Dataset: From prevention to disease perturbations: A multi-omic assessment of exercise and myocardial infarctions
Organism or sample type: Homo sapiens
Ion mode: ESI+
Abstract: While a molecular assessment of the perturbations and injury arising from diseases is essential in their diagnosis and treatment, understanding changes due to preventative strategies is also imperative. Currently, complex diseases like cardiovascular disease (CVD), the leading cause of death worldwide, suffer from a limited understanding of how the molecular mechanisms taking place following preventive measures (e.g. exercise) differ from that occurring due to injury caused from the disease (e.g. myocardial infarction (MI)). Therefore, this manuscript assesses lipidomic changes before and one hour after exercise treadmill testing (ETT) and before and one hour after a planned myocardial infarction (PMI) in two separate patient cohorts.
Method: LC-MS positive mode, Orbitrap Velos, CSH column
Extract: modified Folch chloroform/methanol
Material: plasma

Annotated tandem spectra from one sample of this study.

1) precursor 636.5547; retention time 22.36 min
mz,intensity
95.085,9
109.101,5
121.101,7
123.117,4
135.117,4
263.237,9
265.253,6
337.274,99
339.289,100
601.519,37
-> Head-group and chain ions give diacylglycerol: DG 18:1_18:2, C39H70O5, [M+NH4]+.
Peak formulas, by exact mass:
  601.519: C39H69O4+ (loss of H2O + NH3)
  339.289: C21H39O3+
  337.274: C21H37O3+
  265.253: C18H33O+
  263.237: C18H31O+
  135.117: C10H15+
  123.117: C9H15+
  121.101: C9H13+
  109.101: C8H13+
  95.085: C7H11+

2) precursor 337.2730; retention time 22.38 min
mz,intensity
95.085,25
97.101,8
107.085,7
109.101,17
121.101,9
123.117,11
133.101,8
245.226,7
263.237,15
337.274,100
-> Composition C21H37O3+; not identified further. Estimated probability 1.00.
Peak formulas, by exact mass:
  337.274: precursor
  263.237: C18H31O+ (loss of C3H6O2)
  245.226: C18H29+ (loss of C3H8O3)
  133.101: C10H13+
  123.117: C9H15+
  121.101: C9H13+
  109.101: C8H13+
  107.085: C8H11+
  97.101: C7H13+
  95.085: C7H11+

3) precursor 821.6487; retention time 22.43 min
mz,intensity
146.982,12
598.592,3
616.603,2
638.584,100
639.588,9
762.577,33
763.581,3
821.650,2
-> Ion C46H91N2NaO6P+, likely [M+Na]+ of C46H91N2O6P; structure open. Likely class: Sphingolipids. Estimated probability 0.99.
Peak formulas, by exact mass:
  821.650: precursor
  762.577: C43H82NNaO6P+ (loss of C3H9N)
  146.982: C2H5NaO4P+

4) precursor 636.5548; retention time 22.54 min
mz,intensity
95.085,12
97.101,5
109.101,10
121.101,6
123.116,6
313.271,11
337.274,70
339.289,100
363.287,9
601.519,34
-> [M+NH4]+ of DG 18:1_18:2, C39H70O5 (rule-based lipid annotation). Chain lengths come from the fragments; sn-positions and double-bond positions are open.
Peak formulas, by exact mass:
  601.519: C39H69O4+ (loss of H2O + NH3)
  339.289: C21H39O3+
  337.274: C21H37O3+
  123.116: C9H15+
  121.101: C9H13+
  109.101: C8H13+
  97.101: C7H13+
  95.085: C7H11+

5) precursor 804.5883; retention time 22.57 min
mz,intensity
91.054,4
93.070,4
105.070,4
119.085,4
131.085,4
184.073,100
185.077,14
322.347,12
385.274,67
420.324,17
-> Composition C47H83NO7P+; not identified further. Estimated probability 1.00.
Peak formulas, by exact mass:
  420.324: C22H47NO4P+
  385.274: C25H37O3+
  322.347: C22H44N+
  184.073: C5H15NO4P+

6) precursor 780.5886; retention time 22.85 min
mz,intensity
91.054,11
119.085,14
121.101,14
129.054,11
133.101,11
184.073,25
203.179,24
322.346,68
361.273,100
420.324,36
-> Composition C45H83NO7P+; not identified further. Estimated probability 1.00.
Peak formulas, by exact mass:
  420.324: C22H47NO4P+
  361.273: C23H37O3+
  322.346: C22H44N+
  203.179: C15H23+
  184.073: C5H15NO4P+
  133.101: C10H13+
  129.054: C6H9O3+
  121.101: C9H13+
  119.085: C9H11+
  91.054: C7H7+

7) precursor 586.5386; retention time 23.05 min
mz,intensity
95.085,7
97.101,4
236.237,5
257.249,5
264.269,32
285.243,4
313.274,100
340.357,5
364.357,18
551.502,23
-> Composition C35H72NO5+; not identified further. Likely class: Glycerolipids. Estimated probability 1.00.
Peak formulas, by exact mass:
  551.502: C35H67O4+ (loss of H2O + NH3)
  340.357: C22H46NO+
  313.274: C19H37O3+
  285.243: C17H33O3+
  264.269: C18H34N+
  236.237: C16H30N+
  97.101: C7H13+
  95.085: C7H11+

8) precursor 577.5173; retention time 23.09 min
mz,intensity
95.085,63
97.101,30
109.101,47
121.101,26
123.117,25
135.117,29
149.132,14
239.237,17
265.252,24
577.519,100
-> Composition C37H69O4+; not identified further. Likely class: Glycerolipids. Estimated probability 1.00.
Peak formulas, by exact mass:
  577.519: precursor
  265.252: C18H33O+
  239.237: C16H31O+
  149.132: C11H17+
  135.117: C10H15+
  123.117: C9H15+
  121.101: C9H13+
  109.101: C8H13+
  97.101: C7H13+
  95.085: C7H11+

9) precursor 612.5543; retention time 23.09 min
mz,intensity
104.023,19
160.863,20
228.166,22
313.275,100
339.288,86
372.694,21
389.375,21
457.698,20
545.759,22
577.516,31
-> Level 3: DG 16:0_18:1 | C37H70O5 | [M+NH4]+. Chain lengths come from the fragments; sn-positions and double-bond positions are open.
Peak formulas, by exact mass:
  577.516: C37H69O4+ (loss of H2O + NH3)
  313.275: C19H37O3+

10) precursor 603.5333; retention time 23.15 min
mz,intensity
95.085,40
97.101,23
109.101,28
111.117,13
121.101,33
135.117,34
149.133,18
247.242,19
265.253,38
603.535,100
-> Ion C39H71O4+, likely [M+H-H2O]+ of C39H72O5; structure open. Likely class: Glycerolipids. Estimated probability 0.96.
Peak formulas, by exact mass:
  603.535: precursor
  265.253: C18H33O+
  247.242: C18H31+
  149.133: C11H17+
  135.117: C10H15+
  121.101: C9H13+
  111.117: C8H15+
  109.101: C8H13+
  97.101: C7H13+
  95.085: C7H11+

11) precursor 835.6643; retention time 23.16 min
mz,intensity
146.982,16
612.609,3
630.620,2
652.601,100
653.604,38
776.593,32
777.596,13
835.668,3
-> Ion C47H93N2NaO6P+, likely [M+Na]+ of C47H93N2O6P; structure open. Estimated probability 0.95.
Peak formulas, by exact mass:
  835.668: precursor
  776.593: C44H84NNaO6P+ (loss of C3H9N)
  146.982: C2H5NaO4P+

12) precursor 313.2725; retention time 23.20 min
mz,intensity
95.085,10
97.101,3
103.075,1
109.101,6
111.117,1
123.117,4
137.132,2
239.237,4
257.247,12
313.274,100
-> Composition C19H37O3+; not identified further. Likely class: Glycerolipids. Estimated probability 1.00.
Peak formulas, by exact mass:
  313.274: precursor
  257.247: C16H33O2+ (loss of C3H4O)
  239.237: C16H31O+ (loss of C3H6O2)
  137.132: C10H17+ (loss of C9H20O3)
  123.117: C9H15+ (loss of C10H22O3)
  111.117: C8H15+
  109.101: C8H13+
  103.075: C5H11O2+
  97.101: C7H13+
  95.085: C7H11+

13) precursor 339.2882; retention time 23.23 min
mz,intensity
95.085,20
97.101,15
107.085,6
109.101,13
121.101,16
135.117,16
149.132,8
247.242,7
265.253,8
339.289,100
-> Composition C21H39O3+; not identified further. May be an in-source fragment. Estimated probability 1.00.
Peak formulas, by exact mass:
  339.289: precursor
  265.253: C18H33O+ (loss of C3H6O2)
  247.242: C18H31+ (loss of C3H8O3)
  149.132: C11H17+ (loss of C10H22O3)
  135.117: C10H15+
  121.101: C9H13+
  109.101: C8H13+
  107.085: C8H11+
  97.101: C7H13+
  95.085: C7H11+

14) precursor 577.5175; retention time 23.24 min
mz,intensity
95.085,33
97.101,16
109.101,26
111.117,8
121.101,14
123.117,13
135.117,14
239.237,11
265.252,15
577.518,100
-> Composition C37H69O4+; not identified further. Estimated probability 1.00.
Peak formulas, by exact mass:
  577.518: precursor
  265.252: C18H33O+
  239.237: C16H31O+
  135.117: C10H15+
  123.117: C9H15+
  121.101: C9H13+
  111.117: C8H15+
  109.101: C8H13+
  97.101: C7H13+
  95.085: C7H11+

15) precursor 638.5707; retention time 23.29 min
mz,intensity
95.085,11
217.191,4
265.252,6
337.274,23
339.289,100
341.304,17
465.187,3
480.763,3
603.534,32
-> diacylglycerol; DG 18:1_18:1; C39H72O5; [M+NH4]+. Chain lengths come from the fragments; sn-positions and double-bond positions are open.
Peak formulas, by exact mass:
  603.534: C39H71O4+ (loss of H2O + NH3)
  341.304: C21H41O3+
  339.289: C21H39O3+
  337.274: C21H37O3+
  265.252: C18H33O+
  95.085: C7H11+

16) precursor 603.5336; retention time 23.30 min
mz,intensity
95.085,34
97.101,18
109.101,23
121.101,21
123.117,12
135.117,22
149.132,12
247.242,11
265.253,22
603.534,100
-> Composition C39H71O4+; not identified further. Estimated probability 1.00.
Peak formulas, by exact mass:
  603.534: precursor
  265.253: C18H33O+
  247.242: C18H31+
  149.132: C11H17+
  135.117: C10H15+
  123.117: C9H15+
  121.101: C9H13+
  109.101: C8H13+
  97.101: C7H13+
  95.085: C7H11+

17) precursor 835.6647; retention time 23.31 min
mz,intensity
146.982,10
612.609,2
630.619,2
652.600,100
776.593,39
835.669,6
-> [M+Na]+ of SM 42:2;O2, C47H93N2O6P. Estimated probability 0.95.
Peak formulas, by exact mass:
  835.669: precursor
  776.593: C44H84NNaO6P+ (loss of C3H9N)
  146.982: C2H5NaO4P+

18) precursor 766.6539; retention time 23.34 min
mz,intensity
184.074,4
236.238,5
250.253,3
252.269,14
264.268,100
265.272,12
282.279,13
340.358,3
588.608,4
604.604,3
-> Ion C46H88NO7+, likely [M+H-H2O]+ of C46H89NO8; structure open. Estimated probability 0.98.
Peak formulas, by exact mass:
  588.608: C40H78NO+ (loss of C6H10O6)
  282.279: C18H36NO+
  264.268: C18H34N+
  252.269: C17H34N+
  236.238: C16H30N+

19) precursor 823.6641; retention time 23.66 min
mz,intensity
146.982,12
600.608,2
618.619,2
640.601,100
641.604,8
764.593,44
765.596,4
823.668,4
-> Ion C46H93N2NaO6P+, likely [M+Na]+ of C46H93N2O6P; structure open. Estimated probability 0.92.
Peak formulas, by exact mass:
  823.668: precursor
  764.593: C43H84NNaO6P+ (loss of C3H9N)
  146.982: C2H5NaO4P+

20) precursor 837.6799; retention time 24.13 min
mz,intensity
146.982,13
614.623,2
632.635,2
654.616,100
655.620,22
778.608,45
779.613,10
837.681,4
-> Ion C47H95N2NaO6P+, likely [M+Na]+ of C47H95N2O6P; structure open. Estimated probability 0.99.
Peak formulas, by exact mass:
  837.681: precursor
  778.608: C44H86NNaO6P+ (loss of C3H9N)
  146.982: C2H5NaO4P+

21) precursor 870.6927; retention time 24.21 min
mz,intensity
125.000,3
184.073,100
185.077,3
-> Ion C50H97NO8P+, likely [M+H]+ of C50H96NO8P; structure open. Likely class: Glycerophospholipids. Estimated probability 0.96.
Peak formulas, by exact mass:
  184.073: C5H15NO4P+

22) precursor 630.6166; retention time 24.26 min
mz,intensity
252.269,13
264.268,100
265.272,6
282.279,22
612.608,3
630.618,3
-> Fragments are those of a ceramide. Mass fits Cer 18:1;O2/24:1, C42H81NO3, as [M+H-H2O]+.
Peak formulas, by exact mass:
  630.618: precursor
  282.279: C18H36NO+
  264.268: C18H34N+
  252.269: C17H34N+

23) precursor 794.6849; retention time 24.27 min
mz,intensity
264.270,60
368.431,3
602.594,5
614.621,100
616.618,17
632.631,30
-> Ion C48H92NO7+, likely [M+H-H2O]+ of C48H93NO8; structure open. Likely class: Sphingolipids. Estimated probability 0.94.
Peak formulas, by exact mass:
  632.631: C42H82NO2+ (loss of C6H10O5)
  614.621: C42H80NO+ (loss of C6H12O6)
  264.270: C18H34N+

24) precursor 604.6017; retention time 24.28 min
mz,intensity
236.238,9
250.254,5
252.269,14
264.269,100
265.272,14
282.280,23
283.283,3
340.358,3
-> Fragments are those of a ceramide. Mass fits Cer 18:1;O2/22:0, C40H79NO3, as [M+H-H2O]+.
Peak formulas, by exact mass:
  282.280: C18H36NO+
  264.269: C18H34N+
  252.269: C17H34N+
  250.254: C17H32N+
  236.238: C16H30N+

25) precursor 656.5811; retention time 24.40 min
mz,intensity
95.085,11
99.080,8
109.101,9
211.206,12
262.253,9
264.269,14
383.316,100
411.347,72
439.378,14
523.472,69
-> triacylglycerol; TG 36:0; C39H74O6; [M+NH4]+. Sum composition; the individual chains are not resolved.
Peak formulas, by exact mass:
  523.472: C33H63O4+ (loss of C6H15NO2)
  439.378: C27H51O4+
  411.347: C25H47O4+
  383.316: C23H43O4+
  264.269: C18H34N+
  262.253: C18H32N+
  211.206: C14H27O+
  109.101: C8H13+
  99.080: C6H11O+
  95.085: C7H11+

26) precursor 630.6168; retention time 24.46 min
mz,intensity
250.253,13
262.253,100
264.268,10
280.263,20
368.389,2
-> Composition C42H80NO2+; not identified further. Likely class: Fatty Acyls. Estimated probability 1.00.
Peak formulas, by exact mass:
  280.263: C18H34NO+
  264.268: C18H34N+
  262.253: C18H32N+
  250.253: C17H32N+

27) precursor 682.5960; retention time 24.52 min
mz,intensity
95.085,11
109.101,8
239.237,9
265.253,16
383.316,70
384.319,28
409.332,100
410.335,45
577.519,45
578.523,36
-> triacylglycerol; TG 38:1; C41H76O6; [M+NH4]+. Only the total of carbons and double bonds is known.
Peak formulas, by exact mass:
  577.519: C37H69O4+ (loss of C4H11NO2)
  409.332: C25H45O4+
  383.316: C23H43O4+
  265.253: C18H33O+
  239.237: C16H31O+
  109.101: C8H13+
  95.085: C7H11+

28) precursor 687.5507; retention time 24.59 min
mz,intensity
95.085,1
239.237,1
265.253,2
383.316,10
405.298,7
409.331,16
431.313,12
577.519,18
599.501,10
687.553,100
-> Ion C41H76NaO6+, likely [M+Na]+ of C41H76O6; structure open. Estimated probability 1.00.
Peak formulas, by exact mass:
  687.553: precursor
  431.313: C25H44NaO4+
  409.331: C25H45O4+
  405.298: C23H42NaO4+
  383.316: C23H43O4+
  265.253: C18H33O+
  239.237: C16H31O+
  95.085: C7H11+

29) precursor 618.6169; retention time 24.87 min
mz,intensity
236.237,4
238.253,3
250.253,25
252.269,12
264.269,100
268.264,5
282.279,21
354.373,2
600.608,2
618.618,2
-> Cer 18:1;O2/23:0, C41H81NO3, [M+H-H2O]+; ceramide by its class-specific fragments. Double-bond positions are not determined.
Peak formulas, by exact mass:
  618.618: precursor
  282.279: C18H36NO+
  268.264: C17H34NO+
  264.269: C18H34N+
  252.269: C17H34N+
  250.253: C17H32N+

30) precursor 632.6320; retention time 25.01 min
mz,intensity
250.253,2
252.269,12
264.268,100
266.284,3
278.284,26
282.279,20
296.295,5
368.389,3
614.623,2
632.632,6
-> Level 3: Cer 18:1;O2/24:0 | C42H83NO3 | [M+H-H2O]+. Double-bond positions are not determined.
Peak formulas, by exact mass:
  632.632: precursor
  296.295: C19H38NO+
  282.279: C18H36NO+
  278.284: C19H36N+
  264.268: C18H34N+
  252.269: C17H34N+

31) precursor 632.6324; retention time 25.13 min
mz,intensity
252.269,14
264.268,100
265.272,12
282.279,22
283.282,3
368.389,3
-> Head-group and chain ions give ceramide: Cer 18:1;O2/24:0, C42H83NO3, [M+H-H2O]+. Double-bond positions are not determined.
Peak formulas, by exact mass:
  282.279: C18H36NO+
  264.268: C18H34N+
  252.269: C17H34N+

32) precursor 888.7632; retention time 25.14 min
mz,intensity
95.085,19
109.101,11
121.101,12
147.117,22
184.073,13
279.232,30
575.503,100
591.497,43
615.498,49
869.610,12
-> Ion formula probably C55H102NO7+.
Peak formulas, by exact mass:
  615.498: C39H67O5+
  591.497: C37H67O5+
  575.503: C37H67O4+
  279.232: C18H31O2+
  184.073: C9H12O4+•
  147.117: C11H15+
  121.101: C9H13+
  109.101: C8H13+
  95.085: C7H11+

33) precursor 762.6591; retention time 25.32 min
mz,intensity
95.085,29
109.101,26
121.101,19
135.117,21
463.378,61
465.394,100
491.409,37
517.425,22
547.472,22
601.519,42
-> triacylglycerol; TG 44:3; C47H84O6; [M+NH4]+.
Peak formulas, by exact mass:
  601.519: C39H69O4+ (loss of C8H19NO2)
  547.472: C35H63O4+
  517.425: C33H57O4+
  491.409: C31H55O4+
  465.394: C29H53O4+
  463.378: C29H51O4+
  135.117: C10H15+
  121.101: C9H13+
  109.101: C8H13+
  95.085: C7H11+

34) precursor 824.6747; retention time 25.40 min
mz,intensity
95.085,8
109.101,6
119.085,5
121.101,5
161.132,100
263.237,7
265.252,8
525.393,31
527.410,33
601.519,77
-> Ion formula probably C52H90NO6+.
Peak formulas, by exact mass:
  601.519: C39H69O4+
  527.410: C34H55O4+
  525.393: C34H53O4+
  265.252: C18H33O+
  263.237: C18H31O+
  161.132: C12H17+
  121.101: C9H13+
  119.085: C9H11+
  109.101: C8H13+
  95.085: C7H11+

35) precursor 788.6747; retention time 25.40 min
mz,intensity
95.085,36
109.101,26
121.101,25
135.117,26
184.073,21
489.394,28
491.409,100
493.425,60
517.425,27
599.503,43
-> triacylglycerol; TG 46:4; C49H86O6; [M+NH4]+.
Peak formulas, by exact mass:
  599.503: C39H67O4+ (loss of C10H23NO2)
  517.425: C33H57O4+
  493.425: C31H57O4+
  491.409: C31H55O4+
  489.394: C31H53O4+
  135.117: C10H15+
  121.101: C9H13+
  109.101: C8H13+
  95.085: C7H11+

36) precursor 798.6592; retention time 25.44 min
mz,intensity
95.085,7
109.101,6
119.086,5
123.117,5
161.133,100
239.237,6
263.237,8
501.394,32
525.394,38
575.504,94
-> Ion formula probably C50H88NO6+.
Peak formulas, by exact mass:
  575.504: C37H67O4+
  525.394: C34H53O4+
  501.394: C32H53O4+
  263.237: C18H31O+
  239.237: C16H31O+
  161.133: C12H17+
  123.117: C9H15+
  119.086: C9H11+
  109.101: C8H13+
  95.085: C7H11+

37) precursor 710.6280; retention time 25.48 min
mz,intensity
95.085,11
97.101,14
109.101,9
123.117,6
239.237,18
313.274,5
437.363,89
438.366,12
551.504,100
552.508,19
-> Level 3: TG 40:1 | C43H80O6 | [M+NH4]+. Sum composition; the individual chains are not resolved.
Peak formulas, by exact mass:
  551.504: C35H67O4+ (loss of C8H17NO2)
  437.363: C27H49O4+
  313.274: C19H37O3+
  239.237: C16H31O+
  123.117: C9H15+
  109.101: C8H13+
  97.101: C7H13+
  95.085: C7H11+

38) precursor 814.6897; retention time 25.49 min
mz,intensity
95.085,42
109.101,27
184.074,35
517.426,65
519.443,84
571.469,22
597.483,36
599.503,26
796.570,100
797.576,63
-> The ion is best explained as C51H92NO6+.
Peak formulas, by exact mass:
  599.503: C39H67O4+
  517.426: C33H57O4+
  109.101: C8H13+
  95.085: C7H11+
